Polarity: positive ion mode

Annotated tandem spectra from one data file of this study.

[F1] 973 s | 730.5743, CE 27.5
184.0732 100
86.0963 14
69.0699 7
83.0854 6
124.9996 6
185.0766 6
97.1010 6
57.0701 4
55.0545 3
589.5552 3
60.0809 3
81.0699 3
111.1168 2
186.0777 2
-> Composition C41H81NO7P+; not identified further. Likely class: Glycerophospholipids. (p = 0.99).
Annotated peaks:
  m/z 124.9996 C2H6O4P+
  m/z 97.1010 C7H13+
  m/z 86.0963 C5H12N+
  m/z 83.0854 C6H11+
  m/z 69.0699 C5H9+

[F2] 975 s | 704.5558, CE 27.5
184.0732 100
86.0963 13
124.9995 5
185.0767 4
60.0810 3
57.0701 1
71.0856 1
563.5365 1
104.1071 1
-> Level 3: PC O-31:1 | C39H78NO7P | [M+H]+.
Annotated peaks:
  m/z 124.9995 C2H6O4P+
  m/z 86.0963 C5H12N+

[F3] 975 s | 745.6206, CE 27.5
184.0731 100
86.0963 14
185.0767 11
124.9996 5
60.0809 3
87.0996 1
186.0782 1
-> SM 37:1;O2, C42H85N2O6P, [M+H]+; sphingomyelin by its class-specific fragments.
Annotated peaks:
  m/z 124.9996 C2H6O4P+
  m/z 86.0963 C5H12N+

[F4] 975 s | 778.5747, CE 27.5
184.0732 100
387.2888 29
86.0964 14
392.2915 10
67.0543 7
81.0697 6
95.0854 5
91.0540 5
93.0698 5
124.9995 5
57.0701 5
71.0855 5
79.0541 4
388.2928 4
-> Composition C45H81NO7P+; not identified further. Likely class: Glycerophospholipids. (p = 1.00).
Annotated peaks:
  m/z 392.2915 C20H43NO4P+
  m/z 387.2888 C25H39O3+
  m/z 124.9995 C2H6O4P+
  m/z 95.0854 C7H11+
  m/z 93.0698 C7H9+
  m/z 91.0540 C7H7+
  m/z 86.0964 C5H12N+
  m/z 81.0697 C6H9+
  m/z 79.0541 C6H7+
  m/z 71.0855 C5H11+
  m/z 67.0543 C5H7+
  m/z 57.0701 C4H9+

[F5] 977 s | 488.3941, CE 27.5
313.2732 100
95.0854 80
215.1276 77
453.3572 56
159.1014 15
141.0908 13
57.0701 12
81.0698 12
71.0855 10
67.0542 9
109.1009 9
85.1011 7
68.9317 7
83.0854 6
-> Composition C27H54NO6+; not identified further. Likely class: Glycerolipids. (p = 0.99).
Annotated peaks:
  m/z 453.3572 C27H49O5+ (loss of H2O + NH3)
  m/z 313.2732 C19H37O3+
  m/z 215.1276 C11H19O4+
  m/z 159.1014 C8H15O3+
  m/z 141.0908 C8H13O2+
  m/z 109.1009 C8H13+
  m/z 95.0854 C7H11+
  m/z 85.1011 C6H13+
  m/z 83.0854 C6H11+
  m/z 81.0698 C6H9+
  m/z 71.0855 C5H11+
  m/z 67.0542 C5H7+
  m/z 57.0701 C4H9+

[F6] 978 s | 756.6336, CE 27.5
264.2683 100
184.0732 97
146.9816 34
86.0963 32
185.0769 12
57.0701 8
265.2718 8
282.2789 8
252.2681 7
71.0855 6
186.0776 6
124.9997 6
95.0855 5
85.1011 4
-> Fragments are those of a hexosylceramide. Mass fits HexCer 18:1;O2/20:0, C44H85NO8, as [M+H]+. Double-bond positions are not determined.
Annotated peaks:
  m/z 282.2789 C18H36NO+
  m/z 264.2683 C18H34N+
  m/z 252.2681 C17H34N+
  m/z 95.0855 C7H11+
  m/z 85.1011 C6H13+
  m/z 71.0855 C5H11+
  m/z 57.0701 C4H9+

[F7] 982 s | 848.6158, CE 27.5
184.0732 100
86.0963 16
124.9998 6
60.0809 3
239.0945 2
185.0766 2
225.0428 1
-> Composition C49H87NO8P+; not identified further. Likely class: Glycerophospholipids. (p = 0.99).
Annotated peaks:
  m/z 124.9998 C2H6O4P+
  m/z 86.0963 C5H12N+

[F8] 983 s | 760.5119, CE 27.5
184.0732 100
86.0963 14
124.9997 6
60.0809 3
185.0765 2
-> Lipid PS 34:2 (C40H74NO10P, [M+H]+); chains and positions are not fixed. (p = 0.95).
Annotated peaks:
  m/z 124.9997 C2H6O4P+
  m/z 86.0963 C5H12N+

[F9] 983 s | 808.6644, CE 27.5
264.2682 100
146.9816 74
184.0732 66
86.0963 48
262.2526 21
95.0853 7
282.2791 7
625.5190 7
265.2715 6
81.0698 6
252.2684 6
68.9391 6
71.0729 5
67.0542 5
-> Level 3: HexCer 18:1;O2/24:2 | C48H89NO8 | [M+H]+.
Annotated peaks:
  m/z 282.2791 C18H36NO+
  m/z 264.2682 C18H34N+
  m/z 262.2526 C18H32N+
  m/z 252.2684 C17H34N+
  m/z 95.0853 C7H11+
  m/z 81.0698 C6H9+
  m/z 67.0542 C5H7+

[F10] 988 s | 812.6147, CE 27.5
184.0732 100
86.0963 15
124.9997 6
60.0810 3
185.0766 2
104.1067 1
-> Fragments are those of a phosphatidylcholine. Mass fits PC 38:3, C46H86NO8P, as [M+H]+.
Annotated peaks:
  m/z 124.9997 C2H6O4P+
  m/z 86.0963 C5H12N+

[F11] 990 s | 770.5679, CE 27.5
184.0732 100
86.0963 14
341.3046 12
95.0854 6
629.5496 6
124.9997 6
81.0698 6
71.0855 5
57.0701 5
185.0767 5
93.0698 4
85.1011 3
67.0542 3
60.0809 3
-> Composition C43H81NO8P+; not identified further. Likely class: Glycerophospholipids. (p = 1.00).
Annotated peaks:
  m/z 629.5496 C41H73O4+
  m/z 341.3046 C21H41O3+
  m/z 124.9997 C2H6O4P+
  m/z 95.0854 C7H11+
  m/z 93.0698 C7H9+
  m/z 86.0963 C5H12N+
  m/z 81.0698 C6H9+
  m/z 71.0855 C5H11+
  m/z 57.0701 C4H9+

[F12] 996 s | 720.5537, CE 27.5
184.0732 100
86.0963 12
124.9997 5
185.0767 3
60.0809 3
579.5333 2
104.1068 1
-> PC 31:0, C39H78NO8P, [M+H]+; phosphatidylcholine by its class-specific fragments.
Annotated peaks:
  m/z 124.9997 C2H6O4P+
  m/z 86.0963 C5H12N+

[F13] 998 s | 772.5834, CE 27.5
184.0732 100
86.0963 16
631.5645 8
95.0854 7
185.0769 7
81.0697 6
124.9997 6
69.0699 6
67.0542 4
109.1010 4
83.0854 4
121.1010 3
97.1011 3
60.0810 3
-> Composition C43H83NO8P+; not identified further. Likely class: Glycerophospholipids. (p = 0.99).
Annotated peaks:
  m/z 631.5645 C41H75O4+
  m/z 124.9997 C2H6O4P+
  m/z 109.1010 C8H13+
  m/z 95.0854 C7H11+
  m/z 86.0963 C5H12N+
  m/z 81.0697 C6H9+
  m/z 69.0699 C5H9+
  m/z 67.0542 C5H7+

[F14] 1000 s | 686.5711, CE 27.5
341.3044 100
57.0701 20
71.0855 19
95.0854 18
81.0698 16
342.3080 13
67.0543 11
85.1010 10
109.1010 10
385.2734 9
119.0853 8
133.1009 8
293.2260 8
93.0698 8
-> Tentative composition C43H76NO5+.
Annotated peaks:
  m/z 385.2734 C25H37O3+
  m/z 341.3044 C21H41O3+
  m/z 293.2260 C22H29+
  m/z 133.1009 C10H13+
  m/z 119.0853 C9H11+
  m/z 109.1010 C8H13+
  m/z 95.0854 C7H11+
  m/z 93.0698 C7H9+
  m/z 85.1010 C6H13+
  m/z 81.0698 C6H9+
  m/z 71.0855 C5H11+
  m/z 67.0543 C5H7+
  m/z 57.0701 C4H9+

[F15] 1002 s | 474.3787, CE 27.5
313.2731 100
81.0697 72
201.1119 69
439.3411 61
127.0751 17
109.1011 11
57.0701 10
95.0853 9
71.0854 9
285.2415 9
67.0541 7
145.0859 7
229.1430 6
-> Tentative composition C26H52NO6+. (p = 0.51).
Annotated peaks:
  m/z 439.3411 C26H47O5+ (loss of H2O + NH3)
  m/z 313.2731 C19H37O3+
  m/z 285.2415 C17H33O3+
  m/z 229.1430 C12H21O4+
  m/z 201.1119 C10H17O4+
  m/z 145.0859 C7H13O3+
  m/z 127.0751 C7H11O2+
  m/z 109.1011 C8H13+
  m/z 95.0853 C7H11+
  m/z 81.0697 C6H9+
  m/z 71.0854 C5H11+
  m/z 67.0541 C5H7+
  m/z 57.0701 C4H9+

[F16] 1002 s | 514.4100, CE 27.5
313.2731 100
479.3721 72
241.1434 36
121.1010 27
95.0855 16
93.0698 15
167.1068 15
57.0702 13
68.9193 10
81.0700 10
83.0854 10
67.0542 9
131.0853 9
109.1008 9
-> Composition C29H56NO6+; not identified further. Likely class: Glycerolipids. (p = 1.00).
Annotated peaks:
  m/z 479.3721 C29H51O5+ (loss of H2O + NH3)
  m/z 313.2731 C19H37O3+
  m/z 241.1434 C13H21O4+
  m/z 167.1068 C10H15O2+
  m/z 131.0853 C10H11+
  m/z 109.1008 C8H13+
  m/z 95.0855 C7H11+
  m/z 93.0698 C7H9+
  m/z 83.0854 C6H11+
  m/z 81.0700 C6H9+
  m/z 67.0542 C5H7+
  m/z 57.0702 C4H9+

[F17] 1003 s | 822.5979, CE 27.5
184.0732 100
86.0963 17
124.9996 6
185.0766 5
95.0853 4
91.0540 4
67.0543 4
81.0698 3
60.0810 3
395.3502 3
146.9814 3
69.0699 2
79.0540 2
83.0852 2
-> Composition C45H86NNaO8P+; not identified further. Likely class: Glycerophospholipids. Another ion of the same compound would help confirm this. (p = 0.95).
Annotated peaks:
  m/z 95.0853 C7H11+
  m/z 91.0540 C7H7+
  m/z 86.0963 C5H12N+

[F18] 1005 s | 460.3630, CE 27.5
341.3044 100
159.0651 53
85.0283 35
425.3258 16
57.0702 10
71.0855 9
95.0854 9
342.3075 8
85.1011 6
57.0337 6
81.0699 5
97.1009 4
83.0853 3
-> Composition C25H50NO6+; not identified further. Likely class: Glycerolipids. (p = 0.99).
Annotated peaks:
  m/z 425.3258 C25H45O5+ (loss of H2O + NH3)
  m/z 341.3044 C21H41O3+
  m/z 159.0651 C7H11O4+
  m/z 95.0854 C7H11+
  m/z 85.1011 C6H13+
  m/z 85.0283 C4H5O2+
  m/z 81.0699 C6H9+
  m/z 71.0855 C5H11+
  m/z 57.0702 C4H9+
  m/z 57.0337 C3H5O+

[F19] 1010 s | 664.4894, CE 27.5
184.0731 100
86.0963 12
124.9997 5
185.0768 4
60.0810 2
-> PC 27:0, C35H70NO8P, [M+H]+; phosphatidylcholine by its class-specific fragments.
Annotated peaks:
  m/z 124.9997 C2H6O4P+
  m/z 86.0963 C5H12N+

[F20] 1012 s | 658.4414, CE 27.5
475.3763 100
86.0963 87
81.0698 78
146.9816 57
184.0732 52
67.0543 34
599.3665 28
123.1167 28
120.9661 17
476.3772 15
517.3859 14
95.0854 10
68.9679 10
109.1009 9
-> Ion C33H66NNaO8P+, likely [M+Na]+ of C33H66NO8P; structure open. Likely class: Glycerophospholipids. (p = 0.95).
Annotated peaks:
  m/z 599.3665 C30H57NaO8P+ (loss of C3H9N)
  m/z 146.9816 C2H5NaO4P+
  m/z 109.1009 C8H13+
  m/z 95.0854 C7H11+
  m/z 86.0963 C5H12N+
  m/z 81.0698 C6H9+
  m/z 67.0543 C5H7+

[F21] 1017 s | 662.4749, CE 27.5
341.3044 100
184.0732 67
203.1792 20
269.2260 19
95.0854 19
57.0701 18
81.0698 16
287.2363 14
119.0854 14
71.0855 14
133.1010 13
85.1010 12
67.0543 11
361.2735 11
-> Fragments are those of a phosphatidylcholine. Mass fits PC 27:1, C35H68NO8P, as [M+H]+.
Annotated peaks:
  m/z 361.2735 C23H37O3+
  m/z 341.3044 C21H41O3+
  m/z 287.2363 C20H31O+
  m/z 269.2260 C20H29+
  m/z 203.1792 C15H23+
  m/z 133.1010 C10H13+
  m/z 119.0854 C9H11+
  m/z 95.0854 C7H11+
  m/z 85.1010 C6H13+
  m/z 81.0698 C6H9+
  m/z 71.0855 C5H11+
  m/z 67.0543 C5H7+
  m/z 57.0701 C4H9+

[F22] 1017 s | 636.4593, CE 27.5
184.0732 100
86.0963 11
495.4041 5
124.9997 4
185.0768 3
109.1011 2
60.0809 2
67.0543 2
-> [M+H]+ of PC 25:0, C33H66NO8P (rule-based lipid annotation).
Annotated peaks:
  m/z 495.4041 C30H55O5+
  m/z 124.9997 C2H6O4P+
  m/z 86.0963 C5H12N+

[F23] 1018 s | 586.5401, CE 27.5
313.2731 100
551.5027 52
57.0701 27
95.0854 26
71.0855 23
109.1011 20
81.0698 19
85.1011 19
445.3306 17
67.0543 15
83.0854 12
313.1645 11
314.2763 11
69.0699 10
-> Lipid: DG 16:0_16:0 (C35H68O5, [M+NH4]+).
Annotated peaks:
  m/z 551.5027 C35H67O4+ (loss of H2O + NH3)
  m/z 313.2731 C19H37O3+
  m/z 109.1011 C8H13+
  m/z 95.0854 C7H11+
  m/z 85.1011 C6H13+
  m/z 83.0854 C6H11+
  m/z 81.0698 C6H9+
  m/z 71.0855 C5H11+
  m/z 69.0699 C5H9+
  m/z 67.0543 C5H7+
  m/z 57.0701 C4H9+

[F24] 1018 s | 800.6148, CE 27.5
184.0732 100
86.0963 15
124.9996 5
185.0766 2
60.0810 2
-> Composition C45H87NO8P+; not identified further. Likely class: Glycerophospholipids. (p = 1.00).
Annotated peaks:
  m/z 124.9996 C2H6O4P+
  m/z 86.0963 C5H12N+

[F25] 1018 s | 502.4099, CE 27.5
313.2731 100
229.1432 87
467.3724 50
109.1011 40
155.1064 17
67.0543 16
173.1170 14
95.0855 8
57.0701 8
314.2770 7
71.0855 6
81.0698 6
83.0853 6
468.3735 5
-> Tentative composition C28H56NO6+.
Annotated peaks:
  m/z 467.3724 C28H51O5+ (loss of H2O + NH3)
  m/z 313.2731 C19H37O3+
  m/z 229.1432 C12H21O4+
  m/z 173.1170 C9H17O3+
  m/z 155.1064 C9H15O2+
  m/z 109.1011 C8H13+
  m/z 95.0855 C7H11+
  m/z 83.0853 C6H11+
  m/z 81.0698 C6H9+
  m/z 71.0855 C5H11+
  m/z 67.0543 C5H7+
  m/z 57.0701 C4H9+

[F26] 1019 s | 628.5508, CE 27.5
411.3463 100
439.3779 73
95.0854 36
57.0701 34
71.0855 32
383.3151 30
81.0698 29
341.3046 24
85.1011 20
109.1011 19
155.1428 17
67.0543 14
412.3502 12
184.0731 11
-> triacylglycerol; TG 34:0; C37H70O6; [M+NH4]+.
Annotated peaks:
  m/z 439.3779 C27H51O4+
  m/z 411.3463 C25H47O4+
  m/z 383.3151 C23H43O4+
  m/z 341.3046 C21H41O3+
  m/z 155.1428 C10H19O+
  m/z 109.1011 C8H13+
  m/z 95.0854 C7H11+
  m/z 85.1011 C6H13+
  m/z 81.0698 C6H9+
  m/z 71.0855 C5H11+
  m/z 67.0543 C5H7+
  m/z 57.0701 C4H9+

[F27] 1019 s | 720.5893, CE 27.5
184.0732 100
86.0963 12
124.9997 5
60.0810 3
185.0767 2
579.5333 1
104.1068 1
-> Level 3: PC O-32:0 | C40H82NO7P | [M+H]+.
Annotated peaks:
  m/z 124.9997 C2H6O4P+
  m/z 86.0963 C5H12N+

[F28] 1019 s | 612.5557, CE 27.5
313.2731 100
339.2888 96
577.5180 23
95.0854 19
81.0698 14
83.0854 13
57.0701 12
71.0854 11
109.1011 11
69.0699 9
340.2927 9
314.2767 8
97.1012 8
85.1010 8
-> diacylglycerol; DG 16:0_18:1; C37H70O5; [M+NH4]+.
Annotated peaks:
  m/z 577.5180 C37H69O4+ (loss of H2O + NH3)
  m/z 339.2888 C21H39O3+
  m/z 313.2731 C19H37O3+
  m/z 109.1011 C8H13+
  m/z 97.1012 C7H13+
  m/z 95.0854 C7H11+
  m/z 85.1010 C6H13+
  m/z 83.0854 C6H11+
  m/z 81.0698 C6H9+
  m/z 71.0854 C5H11+
  m/z 69.0699 C5H9+
  m/z 57.0701 C4H9+

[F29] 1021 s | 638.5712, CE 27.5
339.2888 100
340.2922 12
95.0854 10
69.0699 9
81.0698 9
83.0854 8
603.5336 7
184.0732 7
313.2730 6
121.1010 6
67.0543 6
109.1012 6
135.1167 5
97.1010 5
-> [M+NH4]+ of DG 18:1_18:1, C39H72O5 (rule-based lipid annotation).
Annotated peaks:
  m/z 603.5336 C39H71O4+ (loss of H2O + NH3)
  m/z 339.2888 C21H39O3+
  m/z 313.2730 C19H37O3+
  m/z 135.1167 C10H15+
  m/z 109.1012 C8H13+
  m/z 97.1010 C7H13+
  m/z 95.0854 C7H11+
  m/z 83.0854 C6H11+
  m/z 81.0698 C6H9+
  m/z 69.0699 C5H9+
  m/z 67.0543 C5H7+

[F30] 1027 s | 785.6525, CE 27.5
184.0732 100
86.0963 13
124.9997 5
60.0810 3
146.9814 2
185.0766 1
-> Lipid SM 40:2;O2 (C45H89N2O6P, [M+H]+); chains and positions are not fixed. (p = 0.98).
Annotated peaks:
  m/z 124.9997 C2H6O4P+
  m/z 86.0963 C5H12N+

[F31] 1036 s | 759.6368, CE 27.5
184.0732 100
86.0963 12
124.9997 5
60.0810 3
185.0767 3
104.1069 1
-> SM 38:1;O2, C43H87N2O6P, [M+H]+; sphingomyelin by its class-specific fragments.
Annotated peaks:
  m/z 124.9997 C2H6O4P+
  m/z 86.0963 C5H12N+

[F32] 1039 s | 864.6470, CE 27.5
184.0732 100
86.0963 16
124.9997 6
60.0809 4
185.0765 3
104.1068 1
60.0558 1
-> Level 3: PC 42:5 | C50H90NO8P | [M+H]+.
Annotated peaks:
  m/z 124.9997 C2H6O4P+
  m/z 86.0963 C5H12N+

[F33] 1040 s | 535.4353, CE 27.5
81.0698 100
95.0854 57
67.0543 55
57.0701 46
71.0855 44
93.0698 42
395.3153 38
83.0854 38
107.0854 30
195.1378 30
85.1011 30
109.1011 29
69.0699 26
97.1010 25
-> Formula C33H58O5 ([M+H]+), rings plus double bonds: 5. No structure assigned.
Annotated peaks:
  m/z 395.3153 C24H43O4+
  m/z 195.1378 C12H19O2+
  m/z 109.1011 C8H13+
  m/z 107.0854 C8H11+
  m/z 97.1010 C7H13+
  m/z 95.0854 C7H11+
  m/z 93.0698 C7H9+
  m/z 85.1011 C6H13+
  m/z 83.0854 C6H11+
  m/z 81.0698 C6H9+
  m/z 71.0855 C5H11+
  m/z 69.0699 C5H9+
  m/z 67.0543 C5H7+
  m/z 57.0701 C4H9+
